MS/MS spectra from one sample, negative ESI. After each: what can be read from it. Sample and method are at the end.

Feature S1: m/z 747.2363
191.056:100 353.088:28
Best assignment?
Unassigned. Collision energy 27.5.

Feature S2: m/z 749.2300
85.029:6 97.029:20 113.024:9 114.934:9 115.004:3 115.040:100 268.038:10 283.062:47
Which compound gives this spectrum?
Formula only (level 4): C35H42O18, [M-H]-. Collision energy 27.5.
Peak assignments: m/z 283.062 C16H11O5- | m/z 115.040 C5H7O3- | m/z 113.024 C5H5O3- | m/z 97.029 C5H5O2- | m/z 85.029 C4H5O2-

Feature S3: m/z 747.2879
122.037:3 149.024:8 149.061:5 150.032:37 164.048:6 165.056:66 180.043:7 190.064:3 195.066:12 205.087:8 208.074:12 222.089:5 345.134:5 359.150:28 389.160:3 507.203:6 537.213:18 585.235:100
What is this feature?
C37H47O16-; most likely C37H48O16 as [M-H]-. No structure assigned. Confidence 0.98. Collision energy 27.5.
Peak assignments: m/z 585.235 C31H37O11- (C6H10O5 lost) | m/z 537.213 C30H33O9- | m/z 507.203 C29H31O8- | m/z 359.150 C20H23O6- | m/z 345.134 C19H21O6- | m/z 208.074 C11H12O4-• | m/z 205.087 C12H13O3- | m/z 195.066 C10H11O4- | m/z 165.056 C9H9O3- | m/z 150.032 C8H6O3-• | m/z 149.061 C9H9O2- | m/z 149.024 C8H5O3-

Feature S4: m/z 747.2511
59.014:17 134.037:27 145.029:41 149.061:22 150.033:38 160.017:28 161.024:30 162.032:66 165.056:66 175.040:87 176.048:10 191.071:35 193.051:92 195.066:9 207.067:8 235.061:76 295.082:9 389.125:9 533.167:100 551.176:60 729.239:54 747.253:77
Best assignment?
C36H43O17-; most likely C36H44O17 as [M-H]-. No structure assigned. Confidence 0.76. Collision energy 27.5.
Peak assignments: m/z 747.253 C36H43O17- (precursor) | m/z 729.239 C36H41O16- (H2O lost) | m/z 551.176 C26H31O13- (C10H12O4 lost) | m/z 533.167 C26H29O12- | m/z 389.125 C20H21O8- | m/z 295.082 C14H15O7- | m/z 235.061 C12H11O5- | m/z 207.067 C11H11O4- | m/z 195.066 C10H11O4- | m/z 193.051 C10H9O4- | m/z 191.071 C11H11O3- | m/z 175.040 C10H7O3- | m/z 165.056 C9H9O3- | m/z 162.032 C9H6O3-• | m/z 161.024 C9H5O3- | m/z 150.033 C8H6O3-• | m/z 149.061 C9H9O2- | m/z 145.029 C9H5O2- | m/z 134.037 C8H6O2-• | m/z 59.014 C2H3O2-

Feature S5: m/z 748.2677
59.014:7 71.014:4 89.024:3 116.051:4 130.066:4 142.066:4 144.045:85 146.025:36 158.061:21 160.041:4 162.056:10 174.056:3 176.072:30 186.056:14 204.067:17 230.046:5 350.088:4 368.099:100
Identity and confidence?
Formula only (level 4): ion C32H46NO19-; adduct uncertain. Collision energy 27.5.
Peak assignments: m/z 368.099 C16H18NO9- | m/z 350.088 C16H16NO8- | m/z 230.046 C12H8NO4- | m/z 204.067 C11H10NO3- | m/z 186.056 C11H8NO2- | m/z 176.072 C10H10NO2- | m/z 162.056 C9H8NO2- | m/z 158.061 C10H8NO- | m/z 144.045 C9H6NO- | m/z 142.066 C10H8N- | m/z 71.014 C3H3O2- | m/z 59.014 C2H3O2-

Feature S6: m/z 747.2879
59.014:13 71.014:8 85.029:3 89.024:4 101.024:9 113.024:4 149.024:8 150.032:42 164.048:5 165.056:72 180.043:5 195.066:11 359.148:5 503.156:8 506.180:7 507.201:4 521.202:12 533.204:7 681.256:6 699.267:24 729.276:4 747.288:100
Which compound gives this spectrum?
C37H47O16-; most likely C37H48O16 as [M-H]-. No structure assigned. Confidence 0.97. Collision energy 27.5.
Ranked candidates for C37H48O16 [M-H]-: COc1cc(C(O)C(CO)Oc2c(OC)cc(C3Oc4c(OC)cc(CCCOC5OC(CO)C(O)C(O)C5O)cc4C3CO)cc2OC)ccc1O (in silico) (0.09) | COc1cc(C(O)C(CO)Oc2c(OC)cc(C3Oc4c(OC)cc(CCCO)cc4C3COC3OC(CO)C(O)C(O)C3O)cc2OC)ccc1O (0.04) | something else (0.87)
Peak assignments: m/z 747.288 C37H47O16- (precursor) | m/z 729.276 C37H45O15- (H2O lost) | m/z 699.267 C36H43O14- (CH4O2 lost) | m/z 681.256 C36H41O13- (CH6O3 lost) | m/z 533.204 C27H33O11- | m/z 521.202 C26H33O11- | m/z 507.201 C29H31O8- | m/z 503.156 C25H27O11- | m/z 195.066 C10H11O4- | m/z 165.056 C9H9O3- | m/z 150.032 C8H6O3-• | m/z 149.024 C8H5O3- | m/z 113.024 C5H5O3- | m/z 101.024 C4H5O3- | m/z 89.024 C3H5O3- | m/z 85.029 C4H5O2- | m/z 71.014 C3H3O2- | m/z 59.014 C2H3O2-

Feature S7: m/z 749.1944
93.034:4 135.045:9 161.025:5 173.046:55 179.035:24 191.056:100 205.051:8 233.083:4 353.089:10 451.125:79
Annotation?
Tentative composition C34H37O19-. Confidence 0.59. Collision energy 27.5.
Peak assignments: m/z 451.125 C21H23O11- | m/z 353.089 C16H17O9- | m/z 205.051 C11H9O4- | m/z 191.056 C7H11O6- | m/z 179.035 C9H7O4- | m/z 173.046 C7H9O5- | m/z 161.025 C9H5O3- | m/z 135.045 C8H7O2-

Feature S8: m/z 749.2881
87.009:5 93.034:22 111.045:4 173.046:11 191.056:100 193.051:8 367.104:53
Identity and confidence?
Level 4: C33H49O19-. Collision energy 27.5.
Peak assignments: m/z 367.104 C17H19O9- | m/z 193.051 C10H9O4- | m/z 191.056 C7H11O6- | m/z 173.046 C7H9O5- | m/z 93.034 C6H5O- | m/z 87.009 C3H3O3-

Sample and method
Species named by the depositors: Coptis chinensis
MS platform: Q Exactive
Title: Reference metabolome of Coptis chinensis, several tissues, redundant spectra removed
